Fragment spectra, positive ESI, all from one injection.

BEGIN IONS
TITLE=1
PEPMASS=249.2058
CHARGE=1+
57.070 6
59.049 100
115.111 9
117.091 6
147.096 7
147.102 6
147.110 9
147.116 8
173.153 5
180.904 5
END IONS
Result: Likely formula C13H28O4 ([M+H]+, ion C13H29O4+). Observed at 62 s.
Assigned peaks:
  173.153 C10H21O2+ loss of C3H8O2
  147.116 C11H15+
  147.102 C7H15O3+
  117.091 C6H13O2+
  115.111 C7H15O+
  59.049 C3H7O+
  57.070 C4H9+
Structure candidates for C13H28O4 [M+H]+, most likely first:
  0.11 Tri(propylene glycol) butyl ether, CCCCOCC(C)OCC(C)OCC(C)O
  0.04 2-[2-(2-butoxypropoxy)propoxy]propan-1-ol, CCCCOC(C)COC(C)COC(C)CO
  0.03 3-[3-(3-butoxypropoxy)propoxy]propan-1-ol, CCCCOCCCOCCCOCCCO
  0.82 none of these

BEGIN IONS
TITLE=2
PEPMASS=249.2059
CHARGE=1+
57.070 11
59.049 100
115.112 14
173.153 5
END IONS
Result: Likely formula C13H28O4 ([M+H]+, ion C13H29O4+). Observed at 122 s.
Assigned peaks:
  173.153 C10H21O2+ loss of C3H8O2
  115.112 C7H15O+
  59.049 C3H7O+
  57.070 C4H9+
Structure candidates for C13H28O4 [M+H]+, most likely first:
  0.11 Tri(propylene glycol) butyl ether, CCCCOCC(C)OCC(C)OCC(C)O
  0.04 2-[2-(2-butoxypropoxy)propoxy]propan-1-ol, CCCCOC(C)COC(C)COC(C)CO
  0.03 3-[3-(3-butoxypropoxy)propoxy]propan-1-ol, CCCCOCCCOCCCOCCCO
  0.82 none of these

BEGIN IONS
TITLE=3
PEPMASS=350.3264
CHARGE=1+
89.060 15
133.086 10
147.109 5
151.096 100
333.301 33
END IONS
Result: Likely formula C19H40O4 ([M+NH4]+, ion C19H44NO4+). Likely class: Organooxygen compounds. Observed at 195 s.
Assigned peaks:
  151.096 C6H15O4+
Structure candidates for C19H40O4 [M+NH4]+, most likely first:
  0.50 2-[2-(2-tridecoxyethoxy)ethoxy]ethanol, CCCCCCCCCCCCCOCCOCCOCCO
  0.50 none of these

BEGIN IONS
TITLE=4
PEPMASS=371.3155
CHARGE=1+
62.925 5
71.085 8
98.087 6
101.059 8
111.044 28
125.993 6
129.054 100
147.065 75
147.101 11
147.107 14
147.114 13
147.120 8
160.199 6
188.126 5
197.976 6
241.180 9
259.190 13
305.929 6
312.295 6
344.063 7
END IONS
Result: Likely formula C22H42O4 ([M+H]+, ion C22H43O4+). Likely class: Fatty Acyls. Observed at 327 s.
Assigned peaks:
  259.190 C14H27O4+
  241.180 C14H25O3+
  147.101 C7H15O3+
  147.065 C6H11O4+
  129.054 C6H9O3+
  111.044 C6H7O2+
  101.059 C5H9O2+
  71.085 C5H11+
Structure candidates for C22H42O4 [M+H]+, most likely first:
  0.30 Di(2-ethylhexyl) adipate, CCCCC(CC)COC(=O)CCCCC(=O)OCC(CC)CCCC
  0.05 bis(2,2,4-trimethylpentyl) hexanedioate, CC(C)CC(C)(C)COC(=O)CCCCC(=O)OCC(C)(C)CC(C)C
  0.04 Dioctyl adipate, CCCCCCCCOC(=O)CCCCC(=O)OCCCCCCCC
  0.61 none of these

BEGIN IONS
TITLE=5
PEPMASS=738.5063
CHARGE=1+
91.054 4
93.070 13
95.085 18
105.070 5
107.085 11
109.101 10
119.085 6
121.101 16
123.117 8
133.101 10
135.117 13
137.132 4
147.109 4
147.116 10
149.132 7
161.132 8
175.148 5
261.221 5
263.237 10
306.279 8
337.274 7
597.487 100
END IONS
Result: phosphatidylethanolamine; PE 36:5; C41H72NO8P; [M+H]+. Only the total of carbons and double bonds is known. Observed at 514 s.
Assigned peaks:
  597.487 C39H65O4+
  337.274 C21H37O3+
  306.279 C20H36NO+
  263.237 C18H31O+
  261.221 C18H29O+
  175.148 C13H19+
  161.132 C12H17+
  149.132 C11H17+
  147.116 C11H15+
  137.132 C10H17+
  135.117 C10H15+
  133.101 C10H13+
  123.117 C9H15+
  121.101 C9H13+
  119.085 C9H11+
  109.101 C8H13+
  107.085 C8H11+
  105.070 C8H9+
  95.085 C7H11+
  93.070 C7H9+
  91.054 C7H7+

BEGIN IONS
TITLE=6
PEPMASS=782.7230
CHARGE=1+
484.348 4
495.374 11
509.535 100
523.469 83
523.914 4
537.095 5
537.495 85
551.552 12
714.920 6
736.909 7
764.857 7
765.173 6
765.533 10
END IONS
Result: [M+NH4]+ of TG 45:0, C48H92O6 (rule-based lipid annotation). Observed at 1027 s.

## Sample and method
Source: Komagataella phaffii
MS platform: Orbitrap ID-X
Study design: Lipidomics of the yeast Komagataella phaffii by reverse-phase LC-MS/MS and MSn on an Orbitrap ID-X. The data set serves lipid annotation using MS3 fragmentation; no experimental groups are compared.
Material: yeast cells
Method: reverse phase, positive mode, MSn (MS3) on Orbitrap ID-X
Title: Komagataella phaffii lipids RP IDX
